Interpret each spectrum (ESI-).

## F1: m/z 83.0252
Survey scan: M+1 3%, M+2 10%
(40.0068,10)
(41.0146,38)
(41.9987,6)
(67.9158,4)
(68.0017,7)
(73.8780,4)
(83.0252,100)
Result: Ion C3H3N2O-, likely [M-H]- of C3H4N2O; structure open. Eluted at 991 s. CE 77.
Ranked candidates for C3H4N2O [M-H]-: 0.43 N-cyanoacetamide, CC(=O)NC#N | 0.57 none of these
Peak formulas, by exact mass: 41.9987 CNO- loss of C2H3N | 68.0017 C2N2O-• | 83.0252 C3H3N2O- (precursor)

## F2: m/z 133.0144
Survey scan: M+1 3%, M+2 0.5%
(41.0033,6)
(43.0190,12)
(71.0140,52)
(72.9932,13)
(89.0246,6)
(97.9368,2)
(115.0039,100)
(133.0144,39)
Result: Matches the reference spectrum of Malic acid. Formula C4H6O5, ion [M-H]-, structure O=C(O)CC(O)C(=O)O. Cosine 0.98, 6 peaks. Eluted at 992 s. CE 77.
Peak formulas, by exact mass: 41.0033 C2HO- loss of C2H4O4 | 43.0190 C2H3O- loss of C2H2O4 | 71.0140 C3H3O2- loss of CH2O3 | 72.9932 C2HO3- loss of C2H4O2 | 89.0246 C3H5O3- loss of CO2 | 115.0039 C4H3O4- loss of H2O | 133.0144 C4H5O5- (precursor)

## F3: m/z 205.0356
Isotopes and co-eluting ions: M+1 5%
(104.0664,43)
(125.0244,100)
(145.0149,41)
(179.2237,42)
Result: The ion is C7H9O7-. Eluted at 992 s. CE 77.
Peak formulas, by exact mass: 125.0244 C6H5O3- loss of CH4O4 | 145.0149 C5H5O5- loss of C2H4O2

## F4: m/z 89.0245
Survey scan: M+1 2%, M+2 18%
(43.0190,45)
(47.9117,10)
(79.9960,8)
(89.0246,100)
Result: The ion is C3H5O3-. Eluted at 994 s. CE 77.
Peak formulas, by exact mass: 43.0190 C2H3O- loss of CH2O2 | 89.0246 C3H5O3- (precursor)

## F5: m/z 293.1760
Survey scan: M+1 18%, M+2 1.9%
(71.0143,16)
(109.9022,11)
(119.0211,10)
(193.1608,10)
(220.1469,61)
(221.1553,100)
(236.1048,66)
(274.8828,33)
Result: Level 2: 6-Gingerol | C17H26O4 | [M-H]- | CCCCCC(O)CC(=O)CCc1ccc(O)c(OC)c1. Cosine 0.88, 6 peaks. Eluted at 994 s. CE 77.
Peak formulas, by exact mass: 71.0143 C3H3O2- | 193.1608 C13H21O- loss of C4H4O3 | 220.1469 C14H20O2-• | 221.1553 C14H21O2- loss of C3H4O2 | 236.1048 C13H16O4-•

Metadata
Organism: Escherichia coli
Acquired on: Thermo Orbitrap Exploris 240
Sample: time: 0 h; material: bacterial cell pellet; strain: clinical isolate; dose: 4x MIC
Project: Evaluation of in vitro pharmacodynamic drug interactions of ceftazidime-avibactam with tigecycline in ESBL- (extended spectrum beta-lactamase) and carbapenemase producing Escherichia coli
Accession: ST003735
